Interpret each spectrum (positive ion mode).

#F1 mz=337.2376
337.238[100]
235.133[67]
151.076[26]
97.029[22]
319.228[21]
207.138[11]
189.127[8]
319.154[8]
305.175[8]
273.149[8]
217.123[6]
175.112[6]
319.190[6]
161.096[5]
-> The ion is C20H33O4+. tR 422 s.

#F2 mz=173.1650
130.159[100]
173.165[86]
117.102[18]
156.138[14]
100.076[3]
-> Assigned ions: 156.138 C9H18NO+, 130.159 C8H20N+, 117.102 C5H13N2O+. Likely formula C9H20N2O ([M+H]+, ion C9H21N2O+). Class: Organic carbonic acids and derivatives. tR 425 s.
Candidates for C9H20N2O [M+H]+, with the chance of each: 1,1-dibutylurea, CCCCN(CCCC)C(N)=O (0.46); something else (0.54)

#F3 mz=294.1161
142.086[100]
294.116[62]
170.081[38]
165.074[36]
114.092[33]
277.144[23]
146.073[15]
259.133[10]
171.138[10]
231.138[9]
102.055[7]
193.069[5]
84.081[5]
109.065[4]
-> Fragment formulas: 170.081 C8H12NO3+, 142.086 C7H12NO2+. Likely formula C15H19NO3S ([M+H]+, ion C15H20NO3S+). tR 427 s.

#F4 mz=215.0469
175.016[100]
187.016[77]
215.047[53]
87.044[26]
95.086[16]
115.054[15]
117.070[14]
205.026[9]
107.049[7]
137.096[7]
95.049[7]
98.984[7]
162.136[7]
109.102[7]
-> Fragment formulas: 187.016 C7H8O4P+, 175.016 C6H8O4P+, 117.070 C9H9+, 115.054 C9H7+, 107.049 C7H7O+, 95.086 C7H11+. The ion is C9H12O4P+. tR 431 s.

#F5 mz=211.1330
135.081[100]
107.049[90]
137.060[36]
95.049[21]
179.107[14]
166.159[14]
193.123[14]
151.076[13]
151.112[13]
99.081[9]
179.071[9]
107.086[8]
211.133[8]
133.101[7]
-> Fragment formulas: 137.060 C8H9O2+, 135.081 C9H11O+, 107.049 C7H7O+. The ion is C12H19O3+. tR 432 s.

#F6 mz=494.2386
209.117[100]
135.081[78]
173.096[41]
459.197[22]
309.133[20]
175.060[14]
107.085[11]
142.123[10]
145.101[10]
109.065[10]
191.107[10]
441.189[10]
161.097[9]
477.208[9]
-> Likely formula C25H32O9 ([M+NH4]+, ion C25H36NO9+). Class: Benzene and substituted derivatives. tR 433 s.

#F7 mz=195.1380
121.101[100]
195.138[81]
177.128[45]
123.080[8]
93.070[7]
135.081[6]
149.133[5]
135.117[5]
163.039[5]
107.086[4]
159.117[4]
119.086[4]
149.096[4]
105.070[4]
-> The ion is C12H19O2+. tR 434 s.

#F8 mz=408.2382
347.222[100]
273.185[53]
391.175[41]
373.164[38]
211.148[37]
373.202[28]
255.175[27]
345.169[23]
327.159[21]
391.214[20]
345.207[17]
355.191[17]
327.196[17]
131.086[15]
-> Likely formula C22H30O6 ([M+NH4]+, ion C22H34NO6+). tR 435 s.

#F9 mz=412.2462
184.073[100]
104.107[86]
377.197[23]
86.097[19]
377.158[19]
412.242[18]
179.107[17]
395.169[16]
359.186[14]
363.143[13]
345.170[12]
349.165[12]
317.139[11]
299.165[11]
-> Lipid: LPC 10:0 (C18H38NO7P, [M+H]+). tR 439 s.

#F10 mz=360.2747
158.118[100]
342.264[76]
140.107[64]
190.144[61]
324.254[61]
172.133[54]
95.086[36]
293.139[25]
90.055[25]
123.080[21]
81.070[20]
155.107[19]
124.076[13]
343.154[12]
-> Likely formula C19H37NO5 ([M+H]+, ion C19H38NO5+). tR 445 s.

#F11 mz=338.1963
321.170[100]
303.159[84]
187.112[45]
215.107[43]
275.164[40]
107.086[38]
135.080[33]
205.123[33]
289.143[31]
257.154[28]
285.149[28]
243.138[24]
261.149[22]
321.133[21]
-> Fragment formulas: 321.170 C18H25O5+, 303.159 C18H23O4+, 275.164 C17H23O3+, 187.112 C13H15O+. The ion is C18H28NO5+. tR 445 s.

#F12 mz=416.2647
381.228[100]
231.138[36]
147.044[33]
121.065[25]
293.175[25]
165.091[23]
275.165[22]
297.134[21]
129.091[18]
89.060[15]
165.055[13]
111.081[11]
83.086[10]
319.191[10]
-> Likely formula C21H34O7 ([M+NH4]+, ion C21H38NO7+). Class: Organooxygen compounds. tR 449 s.

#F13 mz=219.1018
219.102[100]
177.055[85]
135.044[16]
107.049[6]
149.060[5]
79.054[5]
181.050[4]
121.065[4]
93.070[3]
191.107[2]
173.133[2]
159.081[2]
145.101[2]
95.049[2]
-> The ion is C13H15O3+. tR 451 s.

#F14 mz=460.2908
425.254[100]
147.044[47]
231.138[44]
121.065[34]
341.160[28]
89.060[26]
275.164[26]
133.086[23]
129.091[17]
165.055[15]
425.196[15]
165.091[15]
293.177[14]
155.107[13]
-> Likely formula C23H38O8 ([M+NH4]+, ion C23H42NO8+). Class: Organooxygen compounds. tR 454 s.

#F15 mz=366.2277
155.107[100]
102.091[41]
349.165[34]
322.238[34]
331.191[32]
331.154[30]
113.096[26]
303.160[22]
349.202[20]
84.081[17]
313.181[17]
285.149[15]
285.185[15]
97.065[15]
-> The ion is C20H32NO5+. tR 454 s.

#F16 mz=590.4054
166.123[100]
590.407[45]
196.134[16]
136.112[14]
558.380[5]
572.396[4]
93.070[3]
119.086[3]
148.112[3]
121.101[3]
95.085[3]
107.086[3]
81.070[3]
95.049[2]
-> The ion is C34H56NO7+. tR 456 s.

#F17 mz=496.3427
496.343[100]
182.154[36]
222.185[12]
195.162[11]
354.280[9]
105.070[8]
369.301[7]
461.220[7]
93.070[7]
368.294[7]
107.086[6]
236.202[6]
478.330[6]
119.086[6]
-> Best ion formula, uncertain: C31H46NO4+. tR 457 s.

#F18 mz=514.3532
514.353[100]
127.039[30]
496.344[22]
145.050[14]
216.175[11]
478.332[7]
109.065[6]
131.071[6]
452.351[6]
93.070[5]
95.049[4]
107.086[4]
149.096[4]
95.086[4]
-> The ion is C31H48NO5+. tR 458 s.

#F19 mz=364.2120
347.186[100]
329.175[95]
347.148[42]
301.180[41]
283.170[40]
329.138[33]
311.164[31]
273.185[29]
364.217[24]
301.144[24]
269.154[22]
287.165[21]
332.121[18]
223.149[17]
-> Likely formula C20H26O5 ([M+NH4]+, ion C20H30NO5+). tR 459 s.

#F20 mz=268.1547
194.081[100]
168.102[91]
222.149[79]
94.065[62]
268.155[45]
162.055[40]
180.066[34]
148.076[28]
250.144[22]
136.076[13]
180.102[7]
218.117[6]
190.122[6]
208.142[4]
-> Likely formula C14H21NO4 ([M+H]+, ion C14H22NO4+). tR 459 s.

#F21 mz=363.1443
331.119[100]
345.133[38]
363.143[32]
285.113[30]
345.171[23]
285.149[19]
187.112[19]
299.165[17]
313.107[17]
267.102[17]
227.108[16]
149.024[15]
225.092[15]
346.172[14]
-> Main product ions: 345.133 C19H21O6+, 331.119 C18H19O6+, 285.149 C18H21O3+, 285.113 C17H17O4+. The ion is C19H23O7+. tR 463 s.

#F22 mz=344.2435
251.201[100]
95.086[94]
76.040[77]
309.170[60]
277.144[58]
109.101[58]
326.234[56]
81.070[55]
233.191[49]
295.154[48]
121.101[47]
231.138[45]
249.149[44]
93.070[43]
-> Likely formula C18H33NO5 ([M+H]+, ion C18H34NO5+). Class: Carboxylic acids and derivatives. tR 465 s.
Candidates for C18H33NO5 [M+H]+, with the chance of each: O=C(O)CNC(=O)CCCCCCCCC(=O)CCCCCCO (in silico) (0.19); 16-(carboxymethylamino)-16-oxohexadecanoic acid, O=C(O)CCCCCCCCCCCCCCC(=O)NCC(=O)O (in silico) (0.04); something else (0.77)

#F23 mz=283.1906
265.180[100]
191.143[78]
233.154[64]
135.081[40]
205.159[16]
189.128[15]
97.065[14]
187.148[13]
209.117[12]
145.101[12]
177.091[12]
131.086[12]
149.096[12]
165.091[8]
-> Likely formula C16H26O4 ([M+H]+, ion C16H27O4+). tR 466 s.

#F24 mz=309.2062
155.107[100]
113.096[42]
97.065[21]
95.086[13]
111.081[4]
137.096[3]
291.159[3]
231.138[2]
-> Fragments: 155.107 C9H15O2+, 113.096 C7H13O+, 97.065 C6H9O+. The ion is C18H29O4+. Class: Organooxygen compounds. tR 468 s.

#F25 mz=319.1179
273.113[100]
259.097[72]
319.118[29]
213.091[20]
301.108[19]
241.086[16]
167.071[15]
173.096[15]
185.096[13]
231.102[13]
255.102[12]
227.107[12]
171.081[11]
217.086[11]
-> Assigned ions: 273.113 C16H17O4+, 259.097 C15H15O4+. Likely formula C17H18O6 ([M+H]+, ion C17H19O6+). tR 471 s.

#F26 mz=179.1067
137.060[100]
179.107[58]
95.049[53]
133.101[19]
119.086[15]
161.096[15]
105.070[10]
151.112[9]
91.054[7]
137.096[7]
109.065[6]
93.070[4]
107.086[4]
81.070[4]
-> Fragment formulas: 137.060 C8H9O2+, 95.049 C6H7O+. The ion is C11H15O2+. tR 472 s.

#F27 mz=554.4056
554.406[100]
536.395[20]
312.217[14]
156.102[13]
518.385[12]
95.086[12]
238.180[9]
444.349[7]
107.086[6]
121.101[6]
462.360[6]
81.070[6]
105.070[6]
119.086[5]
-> The ion is C31H56NO7+. tR 474 s.

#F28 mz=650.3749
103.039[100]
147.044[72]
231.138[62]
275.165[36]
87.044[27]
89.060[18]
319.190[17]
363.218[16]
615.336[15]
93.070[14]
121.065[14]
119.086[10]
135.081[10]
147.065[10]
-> Likely formula C31H52O13 ([M+NH4]+, ion C31H56NO13+). tR 474 s.

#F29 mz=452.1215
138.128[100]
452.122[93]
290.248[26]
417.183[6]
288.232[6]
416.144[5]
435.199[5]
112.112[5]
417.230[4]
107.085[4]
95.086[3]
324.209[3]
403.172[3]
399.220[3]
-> Unknown. tR 475 s.

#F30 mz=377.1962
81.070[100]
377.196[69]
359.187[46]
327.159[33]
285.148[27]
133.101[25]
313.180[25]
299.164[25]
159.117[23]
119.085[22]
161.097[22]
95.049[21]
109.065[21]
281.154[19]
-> Main product ions: 359.187 C21H27O5+, 81.070 C6H9+. The ion is C21H29O6+. tR 477 s.

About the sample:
Source given for the study: Ocean Environmental Samples
Instrument: Q Exactive
Method: Q Exactive LC-MS
Data set: 220420 PlumesBlooms EnvMetabOrbi
Accession: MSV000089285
